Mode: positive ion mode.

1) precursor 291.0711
57.0346 (45, C3H5O+), 71.0138 (18, C3H3O2+), 73.0658 (19, C4H9O+), 75.0450 (40, C3H7O2+), 87.0449 (20, C4H7O2+), 89.0241 (59, C3H5O3+), 101.0240 (100, C4H5O3+), 101.0604 (39, C5H9O2+), 105.0375 (42), 115.0394 (23, C5H7O3+), 117.0551 (18, C5H9O3+), 129.0551 (16, C6H9O3+), 145.0498 (30, C6H9O4+), 150.9512 (31), 168.9618 (17, C2HO9+), 173.0445 (22, C7H9O5+), 175.0604 (35, C7H11O5+), 191.0555 (21, C7H11O6+), 214.0163 (18), 225.0735 (17), 253.1182 (17), 273.0630 (12, C11H13O8+)
-> Best ion formula, uncertain: C11H15O9+. (p = 0.79). Retention time: 1.9 min.

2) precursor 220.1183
69.0709 (3, C5H9+), 72.0454 (6, C3H6NO+), 84.0816 (3), 85.0656 (5, C5H9O+), 90.0558 (100, C3H8NO2+), 91.0590 (4), 98.0244 (6, C4H4NO2+), 101.0604 (3), 103.0760 (8, C5H11O2+), 111.0445 (5), 116.0346 (17, C4H6NO3+), 124.0761 (6, C7H10NO+), 126.0917 (3), 142.0866 (5, C7H12NO2+), 159.0068 (5), 174.1129 (3, C8H16NO3+), 175.0868 (8), 184.0971 (28, C9H14NO3+), 202.0171 (4), 202.1077 (38, C9H16NO4+), 203.1109 (4), 220.1180 (38, precursor)
-> C9H17NO5, seen as [M+H]+. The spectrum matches pantothenic acid, CC(C)(CO)C(O)C(=O)NCCC(=O)O (MSI level 2). Retention time: 1.9 min.

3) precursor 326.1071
73.0658 (15, C4H9O+), 101.0240 (13, C4H5O3+), 101.0605 (100, C5H9O2+), 115.0758 (23, C6H11O2+), 117.0550 (54, C5H9O3+), 129.0551 (24, C6H9O3+), 145.0498 (27, C6H9O4+), 147.0764 (14), 175.0605 (38, C7H11O5+), 175.0967 (26, C8H15O4+), 191.0554 (19, C7H11O6+), 246.1126 (25), 248.0737 (17), 249.0574 (21), 266.0849 (17), 266.1172 (93), 267.1207 (23), 275.1126 (14), 290.0843 (16), 291.0714 (14, C11H15O9+), 308.0952 (16), 326.1043 (46)
-> Likely formula C11H16O10 ([M+NH4]+, ion C11H20NO10+). (p = 0.90). Retention time: 1.9 min.

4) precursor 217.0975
73.0658 (5, C4H9O+), 84.0816 (8), 99.0448 (5, C5H7O2+), 100.0764 (6), 101.0604 (4, C5H9O2+), 116.0710 (4), 117.0550 (3), 126.0918 (9), 130.0656 (4, C9H8N+), 144.1022 (3), 146.0602 (13, C9H8NO+), 157.0762 (4), 158.0602 (100, C10H8NO+), 158.0813 (5), 159.0067 (4), 159.0636 (11), 175.0868 (9, C10H11N2O+)
-> Composition C12H13N2O2+; not identified further. (p = 1.00). Retention time: 2.0 min.
Possible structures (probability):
  Bacilsubteramide A, CC(=O)NCCC1(O)C(=O)Nc2ccccc21 as [M+H-H2O]+, p=17%
  CC(=O)NCC=C1C(=O)Nc2ccccc21 as [M+H]+ (in silico), p=3%
  none of these, p=80%

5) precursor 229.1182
70.0662 (6, C4H8N+), 72.0818 (73, C4H10N+), 73.0658 (6, C4H9O+), 84.0452 (63, C4H6NO+), 85.0486 (3), 86.0972 (9, C5H12N+), 116.0710 (14, C5H10NO2+), 118.0867 (72, C5H12NO2+), 119.0901 (4), 138.0917 (5, C8H12NO+), 155.1179 (6, C8H15N2O+), 157.0110 (17), 157.0473 (18), 183.1132 (100, C9H15N2O2+), 184.1165 (10), 211.1081 (5, C10H15N2O3+)
-> Composition C10H17N2O4+; not identified further. Likely class: Carboxylic acids and derivatives. (p = 1.00). Retention time: 2.1 min.

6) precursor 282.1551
57.0346 (5, C3H5O+), 73.0658 (10, C4H9O+), 75.0450 (12, C3H7O2+), 79.0222 (9), 84.0452 (4), 93.0554 (10, C3H9O3+), 101.0240 (16, C4H5O3+), 105.0376 (4), 117.0551 (8, C5H9O3+), 119.0529 (18), 121.0323 (6), 129.0551 (9, C6H9O3+), 130.0502 (16), 151.0391 (8, C8H7O3+), 152.9894 (5), 162.9737 (5), 168.0996 (6), 175.0604 (45), 180.9845 (10), 245.0658 (4), 247.1176 (100, C11H19O6+), 248.1208 (13)
-> Likely formula C11H20O7 ([M+NH4]+, ion C11H24NO7+). (p = 0.98). Retention time: 2.1 min.

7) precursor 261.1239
70.0662 (100, C4H8N+), 72.0454 (4, C3H6NO+), 73.0658 (5, C4H9O+), 86.0609 (8, C4H8NO+), 86.0973 (7, C5H12N+), 107.0497 (19, C7H7O+), 115.0394 (5, C5H7O3+), 117.0550 (10, C5H9O3+), 120.0813 (4, C8H10N+), 128.1074 (23), 136.0761 (47, C8H10NO+), 137.0796 (4), 137.9548 (8), 144.1022 (4), 146.1178 (12), 147.0441 (4, C9H7O2+), 155.0815 (16, C7H11N2O2+), 155.9649 (6), 199.9553 (9), 202.9694 (10), 233.1284 (12, C13H17N2O2+), 261.1234 (77, precursor)
-> cyclo(tyrosyl-prolyl), O=C1NC(Cc2ccc(O)cc2)C(=O)N2CCCC12 or a close isomer (C14H16N2O3, [M+H]+). Likely class: Carboxylic acids and derivatives. (p = 1.00). Retention time: 2.2 min.
Possible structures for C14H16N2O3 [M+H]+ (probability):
  cyclo(tyrosyl-prolyl), O=C1NC(Cc2ccc(O)cc2)C(=O)N2CCCC12, p=100%
  none of these, p=0%

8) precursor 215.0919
57.0346 (7, C3H5O+), 69.0345 (7, C4H5O+), 71.0501 (6, C4H7O+), 73.0658 (35, C4H9O+), 84.0452 (9), 86.0972 (8), 87.0449 (22, C4H7O2+), 99.0448 (20, C5H7O2+), 100.0764 (5), 101.0240 (23, C4H5O3+), 101.0604 (40, C5H9O2+), 115.0394 (15, C5H7O3+), 117.0550 (18, C5H9O3+), 125.0238 (33, C6H5O3+), 127.0394 (9, C6H7O3+), 128.1075 (6), 155.0703 (100, C8H11O3+), 156.0739 (9), 157.0110 (6), 158.0601 (27), 197.0810 (20, C10H13O4+), 215.0912 (14, precursor)
-> Best ion formula, uncertain: C10H15O5+. (p = 0.88). Retention time: 2.2 min.

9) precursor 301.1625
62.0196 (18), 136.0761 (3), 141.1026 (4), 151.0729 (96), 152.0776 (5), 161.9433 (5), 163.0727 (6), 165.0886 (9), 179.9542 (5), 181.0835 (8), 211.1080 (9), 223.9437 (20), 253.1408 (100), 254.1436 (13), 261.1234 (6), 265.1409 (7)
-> Unknown. Retention time: 2.3 min.

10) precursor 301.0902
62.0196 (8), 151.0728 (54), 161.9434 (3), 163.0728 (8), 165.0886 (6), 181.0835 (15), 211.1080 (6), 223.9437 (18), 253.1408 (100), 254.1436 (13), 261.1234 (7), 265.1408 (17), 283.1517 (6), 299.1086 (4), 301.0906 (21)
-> Not annotated. Retention time: 2.3 min.

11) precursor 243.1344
70.0661 (6, C4H8N+), 73.0658 (4), 84.0452 (11, C4H6NO+), 84.9605 (3), 86.0972 (100, C5H12N+), 87.1005 (6), 98.0608 (7, C5H8NO+), 100.0764 (7, C5H10NO+), 101.0240 (8, C4H5O3+), 101.0604 (9, C5H9O2+), 111.0445 (4), 117.0550 (12, C5H9O3+), 126.0554 (7, C6H8NO2+), 129.0552 (4, C6H9O3+), 129.0663 (17, C5H9N2O2+), 157.0109 (4), 164.0833 (10, C10H12O2+•), 180.9845 (5), 197.1288 (56, C10H17N2O2+), 198.1320 (7), 199.0604 (6), 225.1234 (12, C11H17N2O3+)
-> Likely formula C11H18N2O4 ([M+H]+, ion C11H19N2O4+). (p = 0.97). Retention time: 2.3 min.

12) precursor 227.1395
61.0118 (3), 86.0608 (21, C4H8NO+), 86.0972 (47, C5H12N+), 87.1005 (2), 101.0240 (3, C4H5O3+), 111.0445 (6, C6H7O2+), 113.0350 (7, C4H5N2O2+), 113.0601 (2, C6H9O2+), 113.0714 (2, C5H9N2O+), 114.0553 (6, C5H8NO2+), 114.0917 (2, C6H12NO+), 129.0552 (4, C6H9O3+), 141.1025 (14, C7H13N2O+), 142.9507 (2), 153.1387 (4, C9H17N2+), 157.0111 (2), 169.0973 (21, C8H13N2O2+), 181.1338 (6, C10H17N2O+), 199.1445 (10, C10H19N2O2+), 204.9654 (5), 211.1079 (39, C10H15N2O3+), 227.1390 (100, precursor)
-> Composition C11H19N2O3+; not identified further. Likely class: Carboxylic acids and derivatives. (p = 1.00). Retention time: 2.4 min.

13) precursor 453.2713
86.0608 (7, C4H8NO+), 86.0972 (8, C5H12N+), 153.1387 (3), 181.1338 (11, C10H17N2O+), 199.1446 (3), 209.1288 (3), 227.1390 (100, C11H19N2O3+), 228.1424 (12), 253.0185 (3)
-> Composition C22H37N4O6+; not identified further. Likely class: Carboxylic acids and derivatives. (p = 1.00). Retention time: 2.4 min.

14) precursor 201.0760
73.0294 (11, C3H5O2+), 73.0657 (90, C4H9O+), 74.0690 (4), 86.0608 (4), 97.0291 (4, C5H5O2+), 99.0447 (3), 101.0240 (100, C4H5O3+), 101.0603 (74, C5H9O2+), 102.0272 (5), 102.0636 (5), 109.0289 (14, C6H5O2+), 111.0445 (3), 129.0549 (7, C6H9O3+), 139.0756 (31, C8H11O2+), 140.0789 (5), 155.0703 (4), 181.0861 (5), 201.0758 (14, precursor)
-> Best ion formula, uncertain: C9H13O5+. (p = 0.82). Retention time: 2.5 min.

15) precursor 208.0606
79.0222 (6), 86.0972 (8), 107.0498 (41, C7H7O+), 120.0813 (4), 153.1387 (6), 162.0551 (100, C9H8NO2+), 163.0586 (11), 181.1339 (6), 208.0607 (31, precursor)
-> Likely formula C10H9NO4 ([M+H]+, ion C10H10NO4+). (p = 0.91). Retention time: 2.5 min.
Possible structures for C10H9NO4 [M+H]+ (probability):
  O=C1NC(C(=O)O)Cc2ccc(O)cc21, p=13%
  JS-1, O=C(O)C1Cc2cc(O)c(O)cc2C=N1, p=4%
  none of these, p=83%

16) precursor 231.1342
57.0346 (39, C3H5O+), 71.0138 (12, C3H3O2+), 73.0658 (44, C4H9O+), 79.0222 (10), 86.0608 (100, C4H8NO+), 86.0972 (90, C5H12N+), 87.0449 (39, C4H7O2+), 89.0241 (12, C3H5O3+), 98.0608 (11, C5H8NO+), 101.0604 (50, C5H9O2+), 103.0396 (100, C4H7O3+), 115.0394 (40, C5H7O3+), 117.0550 (29, C5H9O3+), 120.0812 (27, C8H10N+), 129.1027 (30, C6H13N2O+), 143.0341 (17, C6H7O4+), 158.0813 (16, C7H12NO3+), 168.1019 (10, C9H14NO2+), 211.1085 (12), 215.0918 (11), 229.1439 (16), 231.1339 (41, precursor)
-> Composition C10H19N2O4+; not identified further. Likely class: Carboxylic acids and derivatives. (p = 0.94). Retention time: 2.5 min.

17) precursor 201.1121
69.0344 (3), 73.0657 (34, C4H9O+), 83.0499 (19, C5H7O+), 87.0448 (3), 93.0706 (4), 95.0862 (3), 101.0239 (23, C4H5O3+), 101.0603 (19, C5H9O2+), 109.0288 (39, C6H5O2+), 110.0322 (6), 111.0444 (44, C6H7O2+), 111.0808 (5, C7H11O+), 112.0477 (3), 129.0551 (100, C6H9O3+), 130.0583 (7), 139.0756 (90, C8H11O2+), 140.0788 (21), 181.0860 (14), 182.0895 (4), 201.1123 (51, precursor)
-> Composition C10H17O4+; not identified further. (p = 0.97). Retention time: 2.6 min.
Possible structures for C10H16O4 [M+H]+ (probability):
  1,6-dioxacyclododecane-7,12-dione, O=C1CCCCC(=O)OCCCCO1, p=10%
  none of these, p=90%

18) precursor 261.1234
68.0505 (19, C4H6N+), 70.0661 (22, C4H8N+), 86.0608 (45, C4H8NO+), 86.0972 (6, C5H12N+), 87.0448 (18, C4H7O2+), 107.0497 (6, C7H7O+), 115.0394 (37, C5H7O3+), 116.0710 (14, C5H10NO2+), 120.0812 (100, C8H10N+), 121.0846 (7), 136.0760 (23, C8H10NO+), 157.0762 (34, C10H9N2+), 175.0868 (28, C10H11N2O+), 187.1233 (21, C12H15N2+), 189.0760 (16), 203.0818 (28, C11H11N2O2+), 215.1181 (37, C13H15N2O+), 216.1215 (7), 221.0933 (13, C11H13N2O3+), 233.1284 (14, C13H17N2O2+), 245.0920 (23, C13H13N2O3+), 261.1231 (73, precursor)
-> Best ion formula, uncertain: C14H17N2O3+. (p = 0.78). Retention time: 2.6 min.

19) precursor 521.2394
86.0609 (12, C4H8NO+), 120.0812 (19, C8H10N+), 187.1231 (4), 215.1183 (15, C13H15N2O+), 233.1285 (7, C13H17N2O2+), 243.1130 (3), 261.1235 (100, C14H17N2O3+), 262.1266 (17)
-> Composition C28H33N4O6+; not identified further. Likely class: Carboxylic acids and derivatives. (p = 1.00). Retention time: 2.6 min.

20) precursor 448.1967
140.0346 (28, C6H6NO3+), 170.0450 (37, C7H8NO4+), 200.9847 (22), 218.9954 (24), 227.1068 (67, C15H15O2+), 229.1230 (19, C15H17O2+), 255.1016 (100, C16H15O3+), 256.1056 (17), 261.1487 (48, C16H21O3+), 287.1281 (20, C17H19O4+), 322.1447 (16, C20H20NO3+), 324.1598 (26, C20H22NO3+), 332.1287 (30, C21H18NO3+), 334.1442 (21, C21H20NO3+), 342.1342 (27, C19H20NO5+), 350.1385 (44, C21H20NO4+), 352.1543 (38, C21H22NO4+), 362.1387 (38, C22H20NO4+), 370.1651 (36, C21H24NO5+), 380.1493 (75, C22H22NO5+), 381.1530 (19), 398.1598 (44, C22H24NO6+)
-> Likely formula C23H29NO8 ([M+H]+, ion C23H30NO8+). (p = 0.98). Retention time: 2.6 min.

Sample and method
Species: Fusarium fujikuroi
Acquired on: Q Exactive
Study design: Fusarium fujikuroi was grown in high- or low-nitrogen ICI medium, with or without conditioned medium from Ralstonia solanacearum GMI1000 or its ralsolamycin-deficient ΔrmyA mutant. The study asks how the bacterial lipopeptide ralsolamycin changes fungal secondary metabolite production.
This injection: medium: low-nitrogen ICI medium (6 mM NH4NO3); treatment: unconditioned medium control; material: culture extract
Project: Fusarium
Keywords: Co-Culture 10% ICI 100% ICI
Accession: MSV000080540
